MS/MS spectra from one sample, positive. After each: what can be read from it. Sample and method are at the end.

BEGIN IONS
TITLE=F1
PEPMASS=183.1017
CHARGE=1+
81.070 163 C6H9+
93.070 410 C7H9+ (C3H6O3 lost)
95.049 105 C6H7O+ (C4H8O2 lost)
95.086 435 C7H11+ (C3H4O3 lost)
97.065 379 C6H9O+ (C4H6O2 lost)
99.044 490 C5H7O2+ (C5H8O lost)
105.070 80 C8H9+ (C2H6O3 lost)
109.065 93 C7H9O+ (C3H6O2 lost)
109.101 203 C8H13+ (C2H2O3 lost)
113.964 798
119.086 286 C9H11+ (CH2O2 + H2O lost)
123.045 73 C7H7O2+ (C3H8O lost)
123.081 732 C8H11O+ (C2H4O2 lost)
125.060 974 C7H9O2+ (C3H6O lost)
127.076 99 C7H11O2+ (C3H4O lost)
128.951 76
131.974 299
137.059 69 C8H9O2+ (C2H6O lost)
137.096 802 C9H13O+ (CH2O2 lost)
141.066 88
141.091 95 C8H13O2+ (C2H2O lost)
141.959 185
147.081 320 C10H11O+ (2 H2O lost)
155.107 258 C9H15O2+ (CO lost)
159.969 176
160.014 62
165.091 999 C10H13O2+ (H2O lost)
183.101 472 C10H15O3+ (precursor)
END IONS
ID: Composition C10H15O3+; not identified further. Estimated probability 1.00. Eluted at 50 s.

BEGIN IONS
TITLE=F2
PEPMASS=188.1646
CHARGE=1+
88.076 316 C4H10NO+
100.112 28
111.044 20
114.092 21
128.071 25
128.107 34
130.123 999 C7H16NO+ (C3H6O lost)
170.118 32
170.154 555 C10H20NO+ (H2O lost)
188.165 247 C10H22NO2+ (precursor)
END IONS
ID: Ion C10H22NO2+, likely [M+H]+ of C10H21NO2; structure open. Estimated probability 0.95. Eluted at 43 s.

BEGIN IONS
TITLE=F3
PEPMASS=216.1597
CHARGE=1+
81.070 23
82.065 23
83.086 18
84.045 28
96.081 24
97.089 46
112.076 262 C6H10NO+
113.084 39
114.091 43 C6H12NO+
134.118 147 C6H16NO2+ (C5H6O lost)
136.112 32
139.099 21
154.123 812 C9H16NO+ (C2H6O2 lost)
158.118 26
216.160 999 C11H22NO3+ (precursor)
END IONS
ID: Composition C11H22NO3+; not identified further. Estimated probability 1.00. Eluted at 40 s.

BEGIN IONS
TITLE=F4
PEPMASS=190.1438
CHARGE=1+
96.081 20
114.091 102 C6H12NO+ (C3H8O2 lost)
130.123 32
154.123 57 C9H16NO+ (2 H2O lost)
172.133 999 C9H18NO2+ (H2O lost)
190.144 76 C9H20NO3+ (precursor)
END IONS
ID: Ion C9H20NO3+, likely [M+H]+ of C9H19NO3; structure open. Estimated probability 0.99. Eluted at 49 s.

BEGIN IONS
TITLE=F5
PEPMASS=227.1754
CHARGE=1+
83.086 40 C6H11+
100.112 999 C6H14N+
163.075 24
181.085 23
209.165 303 C12H21N2O+ (H2O lost)
227.176 530 C12H23N2O2+ (precursor)
END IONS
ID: Composition C12H23N2O2+; not identified further. Estimated probability 1.00. Eluted at 19 s.

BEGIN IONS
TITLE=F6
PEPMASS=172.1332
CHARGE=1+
81.070 30 C6H9+ (C3H9NO2 lost)
83.086 77 C6H11+ (C3H7NO2 lost)
90.091 545 C4H12NO+ (C5H6O lost)
96.081 25 C6H10N+ (C3H8O2 lost)
112.076 15
113.084 18
114.091 98 C6H12NO+ (C3H6O lost)
136.112 12
154.123 70 C9H16NO+ (H2O lost)
172.133 999 C9H18NO2+ (precursor)
END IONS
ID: Composition C9H18NO2+; not identified further. Estimated probability 1.00. Eluted at 57 s.

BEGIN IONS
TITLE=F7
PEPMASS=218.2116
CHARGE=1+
81.070 28 C6H9+
85.029 41
88.076 34 C4H10NO+
95.086 18 C7H11+
98.097 46 C6H12N+
99.044 66
102.091 19 C5H12NO+
114.091 41 C6H12NO+
123.081 26
126.055 49
137.096 25
138.055 85
140.107 17
142.123 20
144.138 51 C8H18NO+ (C4H10O lost)
155.107 33
156.139 291 C9H18NO+ (C3H10O lost)
159.092 24
160.134 52 C8H18NO2+ (C4H10 lost)
162.149 158 C8H20NO2+ (C4H8 lost)
165.091 76
168.066 20
174.185 22 C10H24NO+ (C2H4O lost)
183.102 213
200.145 39
200.165 32
201.112 17
218.211 999 C12H28NO2+ (precursor)
END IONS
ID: Composition C12H28NO2+; not identified further. Estimated probability 0.96. Eluted at 49 s.
Chance of each structure for C12H28NO2 [M]+: 30% dibutyl-bis(2-hydroxyethyl)azanium, CCCC[N+](CCO)(CCO)CCCC | 70% not listed

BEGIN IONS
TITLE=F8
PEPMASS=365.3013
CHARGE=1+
98.097 100 C6H12N+
114.092 30
116.107 43 C6H14NO+
126.128 64 C8H16N+
156.139 197 C9H18NO+
160.133 48 C8H18NO2+
174.149 999 C9H20NO2+
206.121 90
232.138 21
365.301 332 C18H41N2O5+ (precursor)
END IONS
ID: Ion C18H41N2O5+, likely [M+H]+ of C18H40N2O5; structure open. Class: Organonitrogen compounds. Estimated probability 0.98. Eluted at 55 s.
Chance of each structure for C18H40N2O5 [M+H]+: 42% CC(O)CN(CC(C)O)CC(C)OC(C)CN(CC(C)O)CC(C)O | 8% CC(O)CN(CC(C)O)C(C)COCC(C)N(CC(C)O)CC(C)O (in silico) | 50% not listed

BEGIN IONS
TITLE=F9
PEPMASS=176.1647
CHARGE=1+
81.070 22
85.029 26
88.076 13
96.081 18
97.008 57
98.097 584 C6H12N+ (C3H10O2 lost)
100.112 135 C6H14N+ (C3H8O2 lost)
101.060 36
106.992 109
113.060 15
114.091 53 C6H12NO+ (C3H10O lost)
116.107 593 C6H14NO+ (C3H8O lost)
117.054 23
118.123 22
125.003 200
130.065 30
130.123 16
134.118 41 C6H16NO2+ (C3H6 lost)
140.107 17
140.143 34 C9H18N+ (2 H2O lost)
148.019 38
148.076 23
158.003 65
158.060 17
158.118 121
158.154 470 C9H20NO+ (H2O lost)
166.030 30
176.165 999 C9H22NO2+ (precursor)
END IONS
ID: Ion C9H22NO2+, likely [M+H]+ of C9H21NO2; structure open. Estimated probability 0.96. Eluted at 44 s.

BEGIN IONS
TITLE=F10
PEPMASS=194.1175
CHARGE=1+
107.049 44 C7H7O+ (C4H9NO lost)
113.060 101 C6H9O2+ (C5H7N lost)
135.044 573 C8H7O2+ (C3H9N lost)
138.066 21
148.075 15
149.036 22
176.070 19
176.084 34
176.106 18
194.118 999 C11H16NO2+ (precursor)
END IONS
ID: Composition C11H16NO2+; not identified further. Estimated probability 1.00. Eluted at 58 s.

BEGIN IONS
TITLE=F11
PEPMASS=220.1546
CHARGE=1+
81.070 50 C6H9+
84.081 67 C5H10N+
85.065 36
90.055 46 C3H8NO2+
98.097 677 C6H12N+
100.112 50 C6H14N+
102.092 72 C5H12NO+
103.039 53 C4H7O3+
104.071 64 C4H10NO2+
114.091 68 C6H12NO+
116.107 999 C6H14NO+
125.060 42 C7H9O2+ (C3H13NO2 lost)
126.128 56 C8H16N+ (C2H6O4 lost)
139.076 32
140.107 204 C8H14NO+ (C2H8O3 lost)
142.123 107 C8H16NO+ (C2H6O3 lost)
142.159 63 C9H20N+ (CH2O4 lost)
144.102 44 C7H14NO2+ (C3H8O2 lost)
156.175 28
158.118 176 C8H16NO2+ (C2H6O2 lost)
158.154 155 C9H20NO+ (CH2O3 lost)
160.133 293 C8H18NO2+ (C2H4O2 lost)
178.107 63 C7H16NO4+ (C3H6 lost)
202.087 32
202.124 44
202.144 327 C10H20NO3+ (H2O lost)
202.180 61
220.154 353 C10H22NO4+ (precursor)
END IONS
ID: Composition C10H22NO4+; not identified further. Estimated probability 1.00. Eluted at 45 s.

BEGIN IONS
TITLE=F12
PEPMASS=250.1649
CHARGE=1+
81.070 36 C6H9+
86.060 11
96.081 22 C6H10N+
98.097 247 C6H12N+
101.060 13
111.044 13
114.091 34 C6H12NO+
116.107 64 C6H14NO+
138.128 34 C9H16N+
146.118 18
148.062 18
154.123 14
156.139 263 C9H18NO+ (C2H6O4 lost)
174.113 33 C8H16NO3+ (C3H8O2 lost)
174.149 283 C9H20NO2+ (C2H4O3 lost)
188.128 17
204.103 12
214.144 81 C11H20NO3+ (2 H2O lost)
232.082 92
232.155 534 C11H22NO4+ (H2O lost)
250.165 999 C11H24NO5+ (precursor)
END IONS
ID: Ion C11H24NO5+, likely [M+H]+ of C11H23NO5; structure open. Estimated probability 0.88. Eluted at 56 s.

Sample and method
Source given for the study: environmental samples
MS platform: Q Exactive
Study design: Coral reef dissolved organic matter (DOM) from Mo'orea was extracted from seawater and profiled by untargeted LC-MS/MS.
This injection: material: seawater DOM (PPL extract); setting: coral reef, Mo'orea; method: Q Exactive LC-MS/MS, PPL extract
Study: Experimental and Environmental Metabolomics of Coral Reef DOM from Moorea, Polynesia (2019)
